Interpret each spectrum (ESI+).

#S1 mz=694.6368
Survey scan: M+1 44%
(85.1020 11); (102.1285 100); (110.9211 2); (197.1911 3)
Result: Best ion formula, uncertain: C43H84NO5+. Estimated probability 0.71. Eluted at 11.6 min. Collision energy 25.
Assigned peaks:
85.1020 = C6H13+
102.1285 = C6H16N+

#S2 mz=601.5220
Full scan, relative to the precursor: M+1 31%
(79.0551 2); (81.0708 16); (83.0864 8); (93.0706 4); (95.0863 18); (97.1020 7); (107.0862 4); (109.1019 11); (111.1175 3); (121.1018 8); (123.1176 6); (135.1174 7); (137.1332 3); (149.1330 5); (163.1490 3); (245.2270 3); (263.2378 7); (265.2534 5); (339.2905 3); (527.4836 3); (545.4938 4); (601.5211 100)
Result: Ion C39H69O4+, likely [M+H-H2O]+ of C39H70O5; structure open. Likely class: Glycerolipids. Estimated probability 0.94. Eluted at 11.6 min. Collision energy 25.
Assigned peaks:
79.0551 = C6H7+
81.0708 = C6H9+
83.0864 = C6H11+
93.0706 = C7H9+
95.0863 = C7H11+
97.1020 = C7H13+
107.0862 = C8H11+
109.1019 = C8H13+
111.1175 = C8H15+
123.1176 = C9H15+
135.1174 = C10H15+
137.1332 = C10H17+
149.1330 = C11H17+
163.1490 = C12H19+
601.5211 = C39H69O4+ precursor

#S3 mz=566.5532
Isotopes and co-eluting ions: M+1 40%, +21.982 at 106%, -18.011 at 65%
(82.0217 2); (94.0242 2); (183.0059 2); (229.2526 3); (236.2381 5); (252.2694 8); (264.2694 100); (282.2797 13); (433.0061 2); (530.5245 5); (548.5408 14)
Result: Fragments are those of a ceramide. Mass fits Cer 18:1;O2/18:0, C36H71NO3, as [M+H]+. Double-bond positions are not determined. Eluted at 11.6 min. Collision energy 25.

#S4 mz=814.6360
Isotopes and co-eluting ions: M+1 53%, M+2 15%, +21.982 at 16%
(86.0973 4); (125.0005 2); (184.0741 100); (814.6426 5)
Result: Ion C46H89NO8P+, likely [M+H]+ of C46H88NO8P; structure open. Likely class: Glycerophospholipids. Estimated probability 0.96. Eluted at 11.4 min. Collision energy 25.
Assigned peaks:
86.0973 = C5H12N+
184.0741 = C5H15NO4P+
814.6426 = C46H89NO8P+ precursor

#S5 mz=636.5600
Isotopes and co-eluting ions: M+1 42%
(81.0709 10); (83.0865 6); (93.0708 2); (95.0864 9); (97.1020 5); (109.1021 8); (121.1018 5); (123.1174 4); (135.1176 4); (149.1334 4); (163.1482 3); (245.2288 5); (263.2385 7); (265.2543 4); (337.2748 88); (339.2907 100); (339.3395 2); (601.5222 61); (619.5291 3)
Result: Lipid: DG 18:1_18:2 (C39H70O5, [M+NH4]+). Double-bond positions are not determined. Eluted at 11.7 min. Collision energy 25.
Assigned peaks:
81.0709 = C6H9+
83.0865 = C6H11+
95.0864 = C7H11+
97.1020 = C7H13+
109.1021 = C8H13+
135.1176 = C10H15+
245.2288 = C18H29+
263.2385 = C18H31O+
265.2543 = C18H33O+
601.5222 = C39H69O4+ (H2O + NH3 lost)

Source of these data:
Source: Mus musculus
Instrument: Thermo Q Exactive Plus Orbitrap
Time: 16 weeks
Method: positive mode, reversed phase C18
Treatment: high-fat diet
Material: liver
Genotype: LBP overexpression knock-in (LBP KI/KI)
This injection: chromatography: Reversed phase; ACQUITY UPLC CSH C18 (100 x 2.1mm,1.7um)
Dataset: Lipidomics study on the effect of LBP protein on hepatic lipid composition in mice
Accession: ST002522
